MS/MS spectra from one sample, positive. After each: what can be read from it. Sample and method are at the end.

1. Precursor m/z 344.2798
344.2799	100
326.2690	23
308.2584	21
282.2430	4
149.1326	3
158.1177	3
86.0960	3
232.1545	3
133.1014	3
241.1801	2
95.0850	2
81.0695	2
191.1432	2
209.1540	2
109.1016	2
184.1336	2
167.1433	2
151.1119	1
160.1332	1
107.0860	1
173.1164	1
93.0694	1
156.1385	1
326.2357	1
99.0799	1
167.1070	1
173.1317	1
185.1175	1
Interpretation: Ion formula probably C19H38NO4+. RT 5.0 min.
Peak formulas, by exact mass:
m/z 81.0695 C6H9+
m/z 86.0960 C5H12N+
m/z 93.0694 C7H9+
m/z 95.0850 C7H11+
m/z 99.0799 C6H11O+
m/z 107.0860 C8H11+
m/z 109.1016 C8H13+
m/z 133.1014 C10H13+
m/z 149.1326 C11H17+
m/z 151.1119 C10H15O+
m/z 156.1385 C9H18NO+
m/z 158.1177 C8H16NO2+
m/z 160.1332 C8H18NO2+
m/z 167.1070 C10H15O2+
m/z 167.1433 C11H19O+
m/z 184.1336 C10H18NO2+
m/z 232.1545 C11H22NO4+
m/z 241.1801 C14H25O3+
m/z 282.2430 C17H32NO2+ loss of C2H6O2
m/z 308.2584 C19H34NO2+ loss of 2 H2O
m/z 326.2690 C19H36NO3+ loss of H2O
m/z 344.2799 C19H38NO4+ precursor

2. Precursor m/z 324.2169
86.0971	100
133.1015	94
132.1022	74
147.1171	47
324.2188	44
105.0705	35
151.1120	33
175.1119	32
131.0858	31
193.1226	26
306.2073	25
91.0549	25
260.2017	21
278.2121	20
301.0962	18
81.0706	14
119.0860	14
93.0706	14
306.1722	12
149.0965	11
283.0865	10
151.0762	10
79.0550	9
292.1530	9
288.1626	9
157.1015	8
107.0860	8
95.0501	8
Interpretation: [M+H]+ of C18H29NO4. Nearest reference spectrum JA-L-Ile, CCC=CCC1C(=O)CCC1CC(=O)NC(C(=O)O)C(C)CC; the fit is partial, so an isomer is as likely. Compound class: Organic acids and derivatives > Carboxylic acids and derivatives. RT 5.1 min.
Peak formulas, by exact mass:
m/z 79.0550 C6H7+
m/z 81.0706 C6H9+
m/z 86.0971 C5H12N+
m/z 91.0549 C7H7+
m/z 93.0706 C7H9+
m/z 95.0501 C6H7O+
m/z 105.0705 C8H9+
m/z 107.0860 C8H11+
m/z 119.0860 C9H11+
m/z 131.0858 C10H11+
m/z 132.1022 C6H14NO2+
m/z 133.1015 C10H13+
m/z 147.1171 C11H15+
m/z 149.0965 C10H13O+
m/z 151.1120 C10H15O+
m/z 175.1119 C12H15O+
m/z 193.1226 C12H17O2+
m/z 260.2017 C17H26NO+ loss of CH2O2 + H2O
m/z 278.2121 C17H28NO2+ loss of CH2O2
m/z 306.2073 C18H28NO3+ loss of H2O
m/z 324.2188 C18H30NO4+ precursor

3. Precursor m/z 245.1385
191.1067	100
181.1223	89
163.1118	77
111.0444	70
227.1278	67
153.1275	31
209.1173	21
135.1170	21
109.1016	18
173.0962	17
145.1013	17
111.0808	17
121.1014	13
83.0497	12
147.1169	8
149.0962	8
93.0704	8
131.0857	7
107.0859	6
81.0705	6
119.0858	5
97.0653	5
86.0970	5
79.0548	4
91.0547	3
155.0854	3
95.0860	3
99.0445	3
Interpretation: C12H21O5+; most likely C12H20O5 as [M+H]+. No structure assigned. RT 5.0 min.
Structure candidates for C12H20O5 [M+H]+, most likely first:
4-Oxododecanedioic acid, O=C(O)CCCCCCCC(=O)CCC(=O)O, p=0.18
other, p=0.82
Peak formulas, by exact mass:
m/z 79.0548 C6H7+
m/z 81.0705 C6H9+
m/z 83.0497 C5H7O+
m/z 93.0704 C7H9+
m/z 97.0653 C6H9O+
m/z 107.0859 C8H11+
m/z 109.1016 C8H13+
m/z 111.0444 C6H7O2+
m/z 111.0808 C7H11O+
m/z 119.0858 C9H11+
m/z 121.1014 C9H13+
m/z 131.0857 C10H11+
m/z 135.1170 C10H15+
m/z 145.1013 C11H13+
m/z 147.1169 C11H15+ loss of CH6O5
m/z 149.0962 C10H13O+ loss of C2H8O4
m/z 153.1275 C10H17O+ loss of C2H4O4
m/z 163.1118 C11H15O+ loss of CH6O4
m/z 173.0962 C12H13O+ loss of H8O4
m/z 181.1223 C11H17O2+ loss of CH2O2 + H2O
m/z 191.1067 C12H15O2+ loss of 3 H2O
m/z 209.1173 C12H17O3+ loss of 2 H2O
m/z 227.1278 C12H19O4+ loss of H2O

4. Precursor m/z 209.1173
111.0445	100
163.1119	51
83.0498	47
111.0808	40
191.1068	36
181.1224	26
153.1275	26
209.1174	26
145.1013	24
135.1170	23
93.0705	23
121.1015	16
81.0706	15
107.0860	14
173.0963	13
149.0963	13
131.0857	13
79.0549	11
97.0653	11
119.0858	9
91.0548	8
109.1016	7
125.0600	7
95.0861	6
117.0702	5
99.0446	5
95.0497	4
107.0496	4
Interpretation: Composition C12H17O3+; not identified further. May be an in-source fragment. RT 5.0 min.
Peak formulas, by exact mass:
m/z 79.0549 C6H7+
m/z 81.0706 C6H9+
m/z 83.0498 C5H7O+
m/z 91.0548 C7H7+
m/z 93.0705 C7H9+
m/z 95.0497 C6H7O+
m/z 95.0861 C7H11+
m/z 97.0653 C6H9O+
m/z 99.0446 C5H7O2+
m/z 107.0496 C7H7O+
m/z 107.0860 C8H11+
m/z 109.1016 C8H13+
m/z 111.0445 C6H7O2+ loss of C6H10O
m/z 111.0808 C7H11O+ loss of C5H6O2
m/z 117.0702 C9H9+ loss of C3H8O3
m/z 119.0858 C9H11+ loss of C3H6O3
m/z 121.1015 C9H13+ loss of C3H4O3
m/z 125.0600 C7H9O2+ loss of C5H8O
m/z 131.0857 C10H11+ loss of C2H6O3
m/z 135.1170 C10H15+ loss of C2H2O3
m/z 145.1013 C11H13+ loss of CH2O2 + H2O
m/z 149.0963 C10H13O+ loss of C2H4O2
m/z 153.1275 C10H17O+ loss of C2O2
m/z 163.1119 C11H15O+ loss of CH2O2
m/z 173.0963 C12H13O+ loss of 2 H2O
m/z 181.1224 C11H17O2+ loss of CO
m/z 191.1068 C12H15O2+ loss of H2O
m/z 209.1174 C12H17O3+ precursor

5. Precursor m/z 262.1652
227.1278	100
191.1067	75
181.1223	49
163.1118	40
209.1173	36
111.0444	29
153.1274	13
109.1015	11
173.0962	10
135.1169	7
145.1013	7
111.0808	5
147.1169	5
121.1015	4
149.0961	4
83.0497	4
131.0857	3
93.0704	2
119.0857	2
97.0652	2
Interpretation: C12H24NO5+; most likely C12H20O5 as [M+NH4]+. No structure assigned. RT 5.0 min.
Structure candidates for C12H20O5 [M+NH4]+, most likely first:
4-Oxododecanedioic acid, O=C(O)CCCCCCCC(=O)CCC(=O)O, p=0.30
6-Oxododecanedioic acid, O=C(O)CCCCCC(=O)CCCCC(=O)O, p=0.04
other, p=0.66
Peak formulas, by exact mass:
m/z 109.1015 C8H13+
m/z 111.0444 C6H7O2+
m/z 111.0808 C7H11O+
m/z 121.1015 C9H13+
m/z 135.1169 C10H15+
m/z 145.1013 C11H13+
m/z 147.1169 C11H15+
m/z 153.1274 C10H17O+
m/z 163.1118 C11H15O+ loss of CH9NO4
m/z 173.0962 C12H13O+ loss of H11NO4
m/z 181.1223 C11H17O2+ loss of CH7NO3
m/z 191.1067 C12H15O2+ loss of H9NO3
m/z 209.1173 C12H17O3+ loss of 2 H2O + NH3
m/z 227.1278 C12H19O4+ loss of H2O + NH3

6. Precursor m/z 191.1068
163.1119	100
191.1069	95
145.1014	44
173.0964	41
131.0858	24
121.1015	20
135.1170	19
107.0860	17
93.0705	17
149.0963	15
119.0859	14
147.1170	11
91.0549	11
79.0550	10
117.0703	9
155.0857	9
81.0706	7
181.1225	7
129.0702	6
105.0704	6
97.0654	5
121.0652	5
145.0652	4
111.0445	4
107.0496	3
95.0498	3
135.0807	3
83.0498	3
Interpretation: Composition C12H15O2+; not identified further. RT 5.0 min.
Peak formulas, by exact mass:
m/z 79.0550 C6H7+
m/z 81.0706 C6H9+
m/z 91.0549 C7H7+
m/z 93.0705 C7H9+ loss of C5H6O2
m/z 97.0654 C6H9O+ loss of C6H6O
m/z 105.0704 C8H9+ loss of C4H6O2
m/z 107.0860 C8H11+ loss of C4H4O2
m/z 111.0445 C6H7O2+ loss of C6H8
m/z 117.0703 C9H9+ loss of C3H6O2
m/z 119.0859 C9H11+ loss of C3H4O2
m/z 121.0652 C8H9O+ loss of C4H6O
m/z 121.1015 C9H13+ loss of C3H2O2
m/z 129.0702 C10H9+ loss of C2H6O2
m/z 131.0858 C10H11+ loss of C2H4O2
m/z 135.1170 C10H15+ loss of C2O2
m/z 145.0652 C10H9O+ loss of C2H6O
m/z 145.1014 C11H13+ loss of CH2O2
m/z 147.1170 C11H15+ loss of CO2
m/z 149.0963 C10H13O+ loss of C2H2O
m/z 155.0857 C12H11+ loss of 2 H2O
m/z 163.1119 C11H15O+ loss of CO
m/z 173.0964 C12H13O+ loss of H2O
m/z 191.1069 C12H15O2+ precursor

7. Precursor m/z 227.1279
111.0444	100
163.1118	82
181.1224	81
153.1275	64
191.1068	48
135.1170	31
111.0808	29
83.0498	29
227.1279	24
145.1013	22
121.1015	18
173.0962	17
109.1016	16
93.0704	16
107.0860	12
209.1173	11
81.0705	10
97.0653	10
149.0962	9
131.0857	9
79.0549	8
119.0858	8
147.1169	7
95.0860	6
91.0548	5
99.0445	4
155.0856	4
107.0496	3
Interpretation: Composition C12H19O4+; not identified further. May be an in-source fragment. RT 5.0 min.
Peak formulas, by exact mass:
m/z 79.0549 C6H7+
m/z 81.0705 C6H9+
m/z 83.0498 C5H7O+
m/z 91.0548 C7H7+
m/z 93.0704 C7H9+
m/z 95.0860 C7H11+
m/z 97.0653 C6H9O+
m/z 99.0445 C5H7O2+
m/z 107.0860 C8H11+
m/z 109.1016 C8H13+
m/z 111.0444 C6H7O2+
m/z 111.0808 C7H11O+
m/z 119.0858 C9H11+
m/z 121.1015 C9H13+
m/z 131.0857 C10H11+ loss of C2H8O4
m/z 135.1170 C10H15+ loss of C2H4O4
m/z 145.1013 C11H13+ loss of CH6O4
m/z 147.1169 C11H15+ loss of CH4O4
m/z 149.0962 C10H13O+ loss of C2H6O3
m/z 153.1275 C10H17O+ loss of C2H2O3
m/z 163.1118 C11H15O+ loss of CH2O2 + H2O
m/z 173.0962 C12H13O+ loss of 3 H2O
m/z 181.1224 C11H17O2+ loss of CH2O2
m/z 191.1068 C12H15O2+ loss of 2 H2O
m/z 209.1173 C12H17O3+ loss of H2O
m/z 227.1279 C12H19O4+ precursor

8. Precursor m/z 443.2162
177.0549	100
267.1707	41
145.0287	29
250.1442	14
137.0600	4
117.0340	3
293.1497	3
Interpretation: Level 3: related to the [M+H]+ ion of Diferuloyl putrescine, COc1cc(C=CC(=O)NCCCCNC(=O)C=Cc2ccc(O)c(OC)c2)ccc1O, with +H2 (+2.0157 Da). Likely C24H30N2O6, observed as [M+H]+. Likely change: two more hydrogens (a reduced form). The formula is firmer than the structure. RT 5.1 min.
Peak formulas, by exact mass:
m/z 117.0340 C8H5O+
m/z 145.0287 C9H5O2+
m/z 177.0549 C10H9O3+
m/z 250.1442 C14H20NO3+
m/z 267.1707 C14H23N2O3+
m/z 293.1497 C15H21N2O4+

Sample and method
Organism or sample type: Mus musculus
MS platform: Q Exactive
Preparation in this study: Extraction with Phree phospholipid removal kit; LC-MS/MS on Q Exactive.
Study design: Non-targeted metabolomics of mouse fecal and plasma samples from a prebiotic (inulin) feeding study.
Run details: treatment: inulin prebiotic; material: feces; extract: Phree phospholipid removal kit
Project: Plasma and Fecal Samples
Keywords: metabolomics, plasma
Accession: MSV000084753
